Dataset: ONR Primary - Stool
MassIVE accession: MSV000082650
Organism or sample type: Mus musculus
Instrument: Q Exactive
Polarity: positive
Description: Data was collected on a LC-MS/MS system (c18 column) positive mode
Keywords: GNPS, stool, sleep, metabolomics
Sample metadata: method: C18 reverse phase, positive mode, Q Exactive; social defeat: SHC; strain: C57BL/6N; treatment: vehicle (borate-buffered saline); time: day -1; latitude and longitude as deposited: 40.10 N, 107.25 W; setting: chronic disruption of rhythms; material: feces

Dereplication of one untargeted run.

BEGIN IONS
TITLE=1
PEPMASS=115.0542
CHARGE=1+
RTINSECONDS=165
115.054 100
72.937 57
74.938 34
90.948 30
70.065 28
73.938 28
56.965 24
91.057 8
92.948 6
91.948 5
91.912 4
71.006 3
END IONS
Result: Not annotated.

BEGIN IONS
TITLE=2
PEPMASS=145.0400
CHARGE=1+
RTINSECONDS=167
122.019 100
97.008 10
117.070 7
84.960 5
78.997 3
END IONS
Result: No confident match or formula.

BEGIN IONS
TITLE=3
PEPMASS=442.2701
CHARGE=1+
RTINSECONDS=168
206.118 100 C12H16NO2+
442.270 44 C25H36N3O4+ precursor
72.081 43 C4H10N+
205.134 15 C12H17N2O+
107.049 14 C7H7O+
425.243 7 C25H33N2O4+ loss of NH3
207.121 7
276.207 7 C16H26N3O+
149.060 6 C9H9O2+
220.134 6 C13H18NO2+
277.191 6 C16H25N2O2+
294.217 3
END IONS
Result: Likely formula C25H35N3O4 ([M+H]+, ion C25H36N3O4+). Class: Phenols. Confidence 0.96.
Ranked candidates for C25H35N3O4 [M+H]+: NCCCCN(CCCNC(=O)CCc1ccc(O)cc1)C(=O)CCc1ccc(O)cc1 (in silico) 17%; O=C(CCc1ccc(O)cc1)NCCCCNCCCNC(=O)CCc1ccc(O)cc1 (in silico) 3%; something else 80%

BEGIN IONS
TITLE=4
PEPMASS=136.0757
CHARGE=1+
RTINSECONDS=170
136.076 100 C8H10NO+ precursor
91.054 18 C7H7+ loss of CH3NO
93.070 11 C7H9+ loss of HNCO
107.086 5
108.081 5 C7H10N+ loss of CO
126.055 4
53.039 3 C4H5+ loss of C4H5NO
95.049 2 C6H7O+ loss of C2H3N
79.054 2 C6H7+ loss of C2H3NO
81.070 2 C6H9+ loss of C2HNO
107.050 1 C7H7O+ loss of CH3N
110.009 1
93.004 1
67.054 1 C5H7+ loss of C3H3NO
89.033 1
END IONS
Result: Ion formula C8H10NO+; adduct and structure open. Confidence 1.00.

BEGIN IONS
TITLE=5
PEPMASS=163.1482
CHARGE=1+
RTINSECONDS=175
107.085 100 C8H11+ loss of C4H8
163.148 88 C12H19+ precursor
121.101 52 C9H13+ loss of C3H6
93.070 46 C7H9+ loss of C5H10
135.117 23 C10H15+ loss of C2H4
81.070 22 C6H9+ loss of C6H10
140.030 21
95.085 18 C7H11+ loss of C5H8
69.070 14 C5H9+ loss of C7H10
139.982 8
79.054 8 C6H7+ loss of C6H12
136.076 7
113.963 7
67.055 5 C5H7+ loss of C7H12
131.050 5
107.049 5
135.081 5
135.092 4
END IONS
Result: Ion formula C12H19+; adduct and structure open. Confidence 1.00.

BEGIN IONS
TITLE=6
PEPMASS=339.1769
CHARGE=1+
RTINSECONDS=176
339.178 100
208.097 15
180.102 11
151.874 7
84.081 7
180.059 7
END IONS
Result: Unassigned.

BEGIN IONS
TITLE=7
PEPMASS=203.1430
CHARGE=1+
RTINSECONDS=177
159.117 100 C12H15+ loss of C2H4O
119.086 50 C9H11+ loss of C5H8O
203.143 35 C14H19O+ precursor
185.133 7 C14H17+ loss of H2O
133.065 4 C9H9O+ loss of C5H10
157.101 4
END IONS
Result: Ion formula C14H19O+; adduct and structure open. Possibly formed in the source. Confidence 0.99.

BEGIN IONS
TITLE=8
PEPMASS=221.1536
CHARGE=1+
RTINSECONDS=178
161.133 100 C12H17+ loss of C2H4O2
221.153 31 C14H21O2+ precursor
203.143 27 C14H19O+ loss of H2O
133.101 24 C10H13+ loss of C4H8O2
119.086 21 C9H11+
121.101 21 C9H13+
93.070 20 C7H9+
159.117 18 C12H15+ loss of C2H6O2
175.148 17 C13H19+ loss of CH2O2
105.070 14 C8H9+
185.133 11 C14H17+ loss of 2 H2O
95.085 11 C7H11+
107.086 11 C8H11+
147.117 6 C11H15+ loss of C3H6O2
81.070 6 C6H9+
71.049 5 C4H7O+
69.070 4 C5H9+
162.136 4
123.081 4
143.085 3
135.080 3
END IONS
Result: Ion formula C14H21O2+; adduct and structure open. Confidence 1.00.

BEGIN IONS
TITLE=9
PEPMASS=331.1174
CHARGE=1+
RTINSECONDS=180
149.060 100 C9H9O2+
123.044 17 C7H7O2+
313.107 16 C18H17O5+ loss of H2O
295.096 13 C18H15O4+ loss of 2 H2O
165.055 9 C9H9O3+
331.118 4 C18H19O6+ precursor
161.060 3
END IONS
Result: Likely formula C18H18O6 ([M+H]+, ion C18H19O6+). Confidence 0.99.
Ranked candidates for C18H18O6 [M+H]+: 3,4-bis[(3,4-dihydroxyphenyl)methyl]oxolan-2-one, O=C1OCC(Cc2ccc(O)c(O)c2)C1Cc1ccc(O)c(O)c1 13%; O=C1OCC(Cc2cc(O)cc(O)c2)C1Cc1cc(O)cc(O)c1 (in silico) 6%; something else 81%

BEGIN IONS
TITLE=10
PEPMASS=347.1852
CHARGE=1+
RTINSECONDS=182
347.186 100 C20H27O5+ precursor
163.075 26 C10H11O2+
145.065 19 C10H9O+
329.175 12 C20H25O4+ loss of H2O
121.064 4 C8H9O+
177.091 3 C11H13O2+
223.148 3 C17H19+
171.904 3
204.082 3
220.878 3
98.036 3
END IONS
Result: Ion formula C20H27O5+; adduct and structure open. Confidence 0.94.

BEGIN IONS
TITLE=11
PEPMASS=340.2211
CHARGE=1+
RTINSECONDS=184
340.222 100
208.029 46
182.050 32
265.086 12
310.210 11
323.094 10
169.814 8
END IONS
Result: Not annotated.

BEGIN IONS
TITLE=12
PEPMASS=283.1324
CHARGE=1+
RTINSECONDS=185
283.134 100 C18H19O3+ precursor
123.044 89 C7H7O2+
107.049 60 C7H7O+
149.059 48 C9H9O2+
163.076 23 C10H11O2+
159.081 21 C11H11O+
133.065 19 C9H9O+
84.081 10
175.076 9 C11H11O2+
147.080 6 C10H11O+
137.060 6 C8H9O2+
121.065 6 C8H9O+
81.070 5 C6H9+
125.060 5 C7H9O2+
102.100 4
END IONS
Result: Precursor ion composition C18H19O3+; no structure assigned.
